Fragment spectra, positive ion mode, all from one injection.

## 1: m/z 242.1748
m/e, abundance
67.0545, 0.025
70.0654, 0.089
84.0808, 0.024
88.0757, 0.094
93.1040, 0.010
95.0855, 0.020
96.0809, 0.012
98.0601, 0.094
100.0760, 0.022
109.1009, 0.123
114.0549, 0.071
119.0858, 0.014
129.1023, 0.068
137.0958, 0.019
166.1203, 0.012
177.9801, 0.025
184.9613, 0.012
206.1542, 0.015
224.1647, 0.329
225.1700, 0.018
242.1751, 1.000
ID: Composition C13H24NO3+; not identified further. Observed at 237 s.
Fragment ions: 67.0545 C5H7+ | 70.0654 C4H8N+ | 84.0808 C5H10N+ | 88.0757 C4H10NO+ | 95.0855 C7H11+ | 98.0601 C5H8NO+ | 100.0760 C5H10NO+ | 109.1009 C8H13+ | 114.0549 C5H8NO2+ | 119.0858 C9H11+ | 137.0958 C9H13O+ | 206.1542 C13H20NO+ (2 H2O lost) | 224.1647 C13H22NO2+ (H2O lost) | 242.1751 precursor

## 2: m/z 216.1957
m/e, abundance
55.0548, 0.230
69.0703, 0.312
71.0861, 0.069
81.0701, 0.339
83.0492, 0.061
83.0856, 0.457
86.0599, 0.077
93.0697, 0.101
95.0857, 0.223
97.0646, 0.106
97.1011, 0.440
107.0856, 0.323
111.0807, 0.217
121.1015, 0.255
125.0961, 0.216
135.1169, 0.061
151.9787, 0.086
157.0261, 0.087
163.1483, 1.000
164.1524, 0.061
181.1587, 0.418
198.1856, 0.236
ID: Composition C12H26NO2+; not identified further. Observed at 244 s.
Fragment ions: 55.0548 C4H7+ | 69.0703 C5H9+ | 71.0861 C5H11+ | 81.0701 C6H9+ | 83.0492 C5H7O+ | 83.0856 C6H11+ | 86.0599 C4H8NO+ | 93.0697 C7H9+ | 95.0857 C7H11+ | 97.0646 C6H9O+ | 97.1011 C7H13+ | 107.0856 C8H11+ | 111.0807 C7H11O+ | 121.1015 C9H13+ (C3H13NO2 lost) | 135.1169 C10H15+ (C2H11NO2 lost) | 163.1483 C12H19+ (2 H2O + NH3 lost) | 181.1587 C12H21O+ (H2O + NH3 lost) | 198.1856 C12H24NO+ (H2O lost)

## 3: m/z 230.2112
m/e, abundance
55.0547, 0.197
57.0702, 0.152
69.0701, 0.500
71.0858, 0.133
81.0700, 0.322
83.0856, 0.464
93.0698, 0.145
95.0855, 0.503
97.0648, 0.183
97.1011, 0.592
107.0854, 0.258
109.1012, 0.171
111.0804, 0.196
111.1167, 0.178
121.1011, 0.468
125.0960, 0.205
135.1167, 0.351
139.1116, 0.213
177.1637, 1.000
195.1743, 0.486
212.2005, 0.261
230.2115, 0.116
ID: Composition C13H28NO2+; not identified further. Observed at 268 s.
Fragment ions: 55.0547 C4H7+ | 57.0702 C4H9+ | 69.0701 C5H9+ | 71.0858 C5H11+ | 81.0700 C6H9+ | 83.0856 C6H11+ | 93.0698 C7H9+ | 95.0855 C7H11+ | 97.0648 C6H9O+ | 97.1011 C7H13+ | 107.0854 C8H11+ | 109.1012 C8H13+ | 111.0804 C7H11O+ | 111.1167 C8H15+ | 121.1011 C9H13+ | 125.0960 C8H13O+ | 135.1167 C10H15+ (C3H13NO2 lost) | 177.1637 C13H21+ (2 H2O + NH3 lost) | 195.1743 C13H23O+ (H2O + NH3 lost) | 212.2005 C13H26NO+ (H2O lost) | 230.2115 precursor

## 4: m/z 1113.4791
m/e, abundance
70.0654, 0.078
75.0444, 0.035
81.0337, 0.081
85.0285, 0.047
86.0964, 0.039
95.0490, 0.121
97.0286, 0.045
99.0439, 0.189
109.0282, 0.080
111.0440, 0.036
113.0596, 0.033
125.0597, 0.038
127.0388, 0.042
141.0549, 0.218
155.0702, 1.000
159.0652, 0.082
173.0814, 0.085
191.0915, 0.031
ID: Composition C46H81O30+; not identified further. Another ion of the same compound would help confirm this. Observed at 289 s.
Fragment ions: 81.0337 C5H5O+ | 85.0285 C4H5O2+ | 95.0490 C6H7O+ | 97.0286 C5H5O2+ | 99.0439 C5H7O2+ | 109.0282 C6H5O2+ | 127.0388 C6H7O3+ | 141.0549 C7H9O3+ | 155.0702 C8H11O3+ | 159.0652 C7H11O4+ | 173.0814 C8H13O4+

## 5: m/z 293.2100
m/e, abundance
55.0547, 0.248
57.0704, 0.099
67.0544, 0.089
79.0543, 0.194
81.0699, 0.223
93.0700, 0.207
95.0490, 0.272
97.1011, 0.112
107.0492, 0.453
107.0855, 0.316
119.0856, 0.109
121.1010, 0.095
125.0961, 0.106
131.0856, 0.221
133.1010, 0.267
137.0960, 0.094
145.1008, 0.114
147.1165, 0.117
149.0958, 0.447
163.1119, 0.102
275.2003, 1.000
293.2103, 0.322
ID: Composition C18H29O3+; not identified further. Observed at 310 s.
Fragment ions: 55.0547 C4H7+ | 57.0704 C4H9+ | 67.0544 C5H7+ | 79.0543 C6H7+ | 81.0699 C6H9+ | 93.0700 C7H9+ | 95.0490 C6H7O+ | 97.1011 C7H13+ | 107.0492 C7H7O+ | 107.0855 C8H11+ | 119.0856 C9H11+ | 121.1010 C9H13+ | 125.0961 C8H13O+ | 131.0856 C10H11+ | 133.1010 C10H13+ | 137.0960 C9H13O+ | 145.1008 C11H13+ | 147.1165 C11H15+ | 149.0958 C10H13O+ | 163.1119 C11H15O+ | 275.2003 C18H27O2+ (H2O lost) | 293.2103 precursor

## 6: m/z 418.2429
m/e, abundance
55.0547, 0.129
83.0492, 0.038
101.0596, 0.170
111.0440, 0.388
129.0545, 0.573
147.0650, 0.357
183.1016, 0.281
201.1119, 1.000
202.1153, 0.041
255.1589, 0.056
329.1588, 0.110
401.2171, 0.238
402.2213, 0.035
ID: Composition C20H36NO8+; not identified further. Observed at 318 s.
Fragment ions: 55.0547 C4H7+ | 101.0596 C5H9O2+ | 111.0440 C6H7O2+ | 129.0545 C6H9O3+ | 147.0650 C6H11O4+ | 183.1016 C10H15O3+ | 201.1119 C10H17O4+ | 255.1589 C14H23O4+ | 329.1588 C16H25O7+ (C4H11NO lost) | 401.2171 C20H33O8+ (NH3 lost)

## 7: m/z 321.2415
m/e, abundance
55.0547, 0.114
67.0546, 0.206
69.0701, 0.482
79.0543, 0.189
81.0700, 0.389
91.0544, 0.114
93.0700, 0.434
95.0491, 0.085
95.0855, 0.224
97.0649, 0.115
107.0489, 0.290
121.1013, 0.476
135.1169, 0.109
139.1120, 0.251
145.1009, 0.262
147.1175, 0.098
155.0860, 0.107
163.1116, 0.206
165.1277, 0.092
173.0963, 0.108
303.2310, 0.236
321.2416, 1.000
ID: Composition C20H33O3+; not identified further. Observed at 346 s.
Fragment ions: 55.0547 C4H7+ | 67.0546 C5H7+ | 69.0701 C5H9+ | 79.0543 C6H7+ | 81.0700 C6H9+ | 91.0544 C7H7+ | 93.0700 C7H9+ | 95.0491 C6H7O+ | 95.0855 C7H11+ | 97.0649 C6H9O+ | 107.0489 C7H7O+ | 121.1013 C9H13+ | 135.1169 C10H15+ | 139.1120 C9H15O+ | 145.1009 C11H13+ | 147.1175 C11H15+ | 155.0860 C12H11+ | 163.1116 C11H15O+ | 165.1277 C11H17O+ | 173.0963 C12H13O+ | 303.2310 C20H31O2+ (H2O lost) | 321.2416 precursor

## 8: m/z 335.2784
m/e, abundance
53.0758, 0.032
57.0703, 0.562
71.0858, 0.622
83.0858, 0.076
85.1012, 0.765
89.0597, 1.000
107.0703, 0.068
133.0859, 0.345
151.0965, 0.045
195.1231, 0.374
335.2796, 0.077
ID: Composition C18H39O5+; not identified further. Class: Organooxygen compounds. Observed at 351 s.
Fragment ions: 57.0703 C4H9+ | 71.0858 C5H11+ | 83.0858 C6H11+ | 85.1012 C6H13+ | 107.0703 C4H11O3+ | 151.0965 C6H15O4+ | 195.1231 C8H19O5+ | 335.2796 precursor

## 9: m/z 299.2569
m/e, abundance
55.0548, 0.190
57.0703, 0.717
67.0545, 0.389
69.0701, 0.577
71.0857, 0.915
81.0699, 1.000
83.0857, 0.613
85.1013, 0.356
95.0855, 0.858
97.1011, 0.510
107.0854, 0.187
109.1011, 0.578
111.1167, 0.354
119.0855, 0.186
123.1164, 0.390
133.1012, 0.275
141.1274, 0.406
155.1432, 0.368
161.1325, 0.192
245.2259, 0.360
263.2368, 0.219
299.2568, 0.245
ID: Likely formula C18H34O3 ([M+H]+, ion C18H35O3+). Class: Fatty Acyls. Observed at 354 s.
Fragment ions: 55.0548 C4H7+ | 57.0703 C4H9+ | 67.0545 C5H7+ | 69.0701 C5H9+ | 71.0857 C5H11+ | 81.0699 C6H9+ | 83.0857 C6H11+ | 85.1013 C6H13+ | 95.0855 C7H11+ | 97.1011 C7H13+ | 107.0854 C8H11+ | 109.1011 C8H13+ | 111.1167 C8H15+ | 119.0855 C9H11+ | 123.1164 C9H15+ | 133.1012 C10H13+ | 141.1274 C9H17O+ | 155.1432 C10H19O+ | 161.1325 C12H17+ | 245.2259 C18H29+ (3 H2O lost) | 263.2368 C18H31O+ (2 H2O lost) | 299.2568 precursor
Candidates for C18H34O3 [M+H]+, with the chance of each: 9-Oxooctadecanoic acid, CCCCCCCCCC(=O)CCCCCCCC(=O)O, p=46% | 10-Oxooctadecanoic acid, CCCCCCCCC(=O)CCCCCCCCC(=O)O, p=5% | FA 18:1+1O, CCCCCCCCC1OC1CCCCCCCC(=O)O, p=4% | something else, p=45%

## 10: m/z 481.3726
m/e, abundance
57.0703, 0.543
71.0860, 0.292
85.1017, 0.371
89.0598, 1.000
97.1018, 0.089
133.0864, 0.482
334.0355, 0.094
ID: Likely formula C25H52O8 ([M+H]+, ion C25H53O8+). Class: Organooxygen compounds. Observed at 375 s.
Fragment ions: 57.0703 C4H9+ | 71.0860 C5H11+ | 85.1017 C6H13+ | 89.0598 C4H9O2+ | 97.1018 C7H13+ | 133.0864 C6H13O3+
Candidates for C25H52O8 [M+H]+, with the chance of each: CCCCCCCCCCCOCCOCCOCCOCCOCCOCCOCCO, p=30% | something else, p=70%

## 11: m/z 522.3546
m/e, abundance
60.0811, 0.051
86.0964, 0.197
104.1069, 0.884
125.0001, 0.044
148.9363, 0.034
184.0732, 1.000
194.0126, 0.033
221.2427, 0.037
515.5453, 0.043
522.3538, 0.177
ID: Fragments are those of a lysophosphatidylcholine. Mass fits LPC 18:1, C26H52NO7P, as [M+H]+. Observed at 387 s.
Fragment ions: 60.0811 C3H10N+ | 86.0964 C5H12N+ | 104.1069 C5H14NO+ | 125.0001 C2H6O4P+ | 184.0732 C5H15NO4P+ | 522.3538 precursor

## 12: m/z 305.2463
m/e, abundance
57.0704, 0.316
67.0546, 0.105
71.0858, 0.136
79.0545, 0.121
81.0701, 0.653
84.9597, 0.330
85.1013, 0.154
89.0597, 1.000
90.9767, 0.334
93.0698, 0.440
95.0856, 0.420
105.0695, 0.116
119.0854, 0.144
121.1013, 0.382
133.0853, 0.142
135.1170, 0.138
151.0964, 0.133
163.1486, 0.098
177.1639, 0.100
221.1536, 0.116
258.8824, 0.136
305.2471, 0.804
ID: Composition C20H33O2+; not identified further. Observed at 397 s.
Fragment ions: 57.0704 C4H9+ | 67.0546 C5H7+ | 71.0858 C5H11+ | 79.0545 C6H7+ | 81.0701 C6H9+ | 85.1013 C6H13+ | 93.0698 C7H9+ | 95.0856 C7H11+ | 105.0695 C8H9+ | 119.0854 C9H11+ | 121.1013 C9H13+ | 135.1170 C10H15+ | 163.1486 C12H19+ | 177.1639 C13H21+ | 221.1536 C14H21O2+ (C6H12 lost) | 305.2471 precursor

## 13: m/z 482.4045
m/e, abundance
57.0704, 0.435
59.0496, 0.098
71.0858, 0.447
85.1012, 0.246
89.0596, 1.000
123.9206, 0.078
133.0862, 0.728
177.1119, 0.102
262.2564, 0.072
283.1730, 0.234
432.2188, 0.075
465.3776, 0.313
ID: Likely formula C25H52O7 ([M+NH4]+, ion C25H56NO7+). Observed at 409 s.
Fragment ions: 57.0704 C4H9+ | 59.0496 C3H7O+ | 71.0858 C5H11+ | 85.1012 C6H13+ | 465.3776 C25H53O7+ (NH3 lost)
Candidates for C25H52O7 [M+NH4]+, with the chance of each: CCCCCCCCCCCCCOCCOCCOCCOCCOCCOCCO, p=30% | CC(C)CCCCCCCCCCOCCOCCOCCOCCOCCOCCO, p=11% | something else, p=59%

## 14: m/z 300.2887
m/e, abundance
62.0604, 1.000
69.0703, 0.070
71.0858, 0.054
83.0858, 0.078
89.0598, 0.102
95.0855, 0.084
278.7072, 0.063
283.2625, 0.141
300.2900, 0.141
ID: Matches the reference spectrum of Palmitoylethanolamide. Formula C18H37NO2, ion [M+H]+, structure N(CCO)C(=O)CCCCCCCCCCCCCCC. Chain isomers are possible. Class: Organic acids and derivatives > Carboximidic acids and derivatives. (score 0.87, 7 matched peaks). Observed at 431 s.
Fragment ions: 62.0604 C2H8NO+ | 69.0703 C5H9+ | 71.0858 C5H11+ | 83.0858 C6H11+ | 95.0855 C7H11+ | 283.2625 C18H35O2+ (NH3 lost) | 300.2900 precursor

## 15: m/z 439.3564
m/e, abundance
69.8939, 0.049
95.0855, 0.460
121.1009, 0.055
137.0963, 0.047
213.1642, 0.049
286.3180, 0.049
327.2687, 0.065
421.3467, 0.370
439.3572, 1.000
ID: Composition C30H47O2+; not identified further. Observed at 523 s.
Fragment ions: 95.0855 C7H11+ | 121.1009 C9H13+ | 137.0963 C9H13O+ | 213.1642 C16H21+ | 327.2687 C23H35O+ | 421.3467 C30H45O+ (H2O lost) | 439.3572 precursor

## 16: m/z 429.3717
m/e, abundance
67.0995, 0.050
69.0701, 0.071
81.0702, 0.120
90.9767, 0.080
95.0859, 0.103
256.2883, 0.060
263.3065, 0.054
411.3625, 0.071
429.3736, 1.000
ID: Composition C29H49O2+; not identified further. Observed at 547 s.
Fragment ions: 69.0701 C5H9+ | 81.0702 C6H9+ | 95.0859 C7H11+ | 411.3625 C29H47O+ (H2O lost) | 429.3736 precursor

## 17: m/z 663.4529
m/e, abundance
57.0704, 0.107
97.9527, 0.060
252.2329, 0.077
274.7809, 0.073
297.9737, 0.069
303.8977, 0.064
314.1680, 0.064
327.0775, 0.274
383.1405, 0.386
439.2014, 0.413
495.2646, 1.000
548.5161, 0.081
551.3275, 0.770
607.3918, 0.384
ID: Level 3: C42H63O4P | [M+H]+ | Tris(2,4-di-tert-butylphenyl)phosphate or isomer | CC(C)(C)c1ccc(OP(=O)(Oc2ccc(C(C)(C)C)cc2C(C)(C)C)Oc2ccc(C(C)(C)C)cc2C(C)(C)C)c(C(C)(C)C)c1. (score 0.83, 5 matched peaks). Observed at 610 s.
Fragment ions: 383.1405 C22H24O4P+ | 439.2014 C26H32O4P+ | 495.2646 C30H40O4P+ | 551.3275 C34H48O4P+ | 607.3918 C38H56O4P+ (C4H8 lost)

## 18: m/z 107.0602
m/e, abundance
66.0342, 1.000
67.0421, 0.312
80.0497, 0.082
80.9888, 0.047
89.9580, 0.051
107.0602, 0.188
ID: Composition C6H7N2+; not identified further. Observed at 655 s.
Fragment ions: 66.0342 C4H4N+ (C2H3N lost) | 80.0497 C5H6N+ (HCN lost) | 107.0602 precursor

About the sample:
Organism: Homo sapiens
MS platform: Q Exactive
Preparation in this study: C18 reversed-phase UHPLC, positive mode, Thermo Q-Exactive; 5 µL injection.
Sample: method: C18 reversed-phase, positive mode, Q Exactive; time: 10:00
Data set: SEED - - part 1 Jan 2018
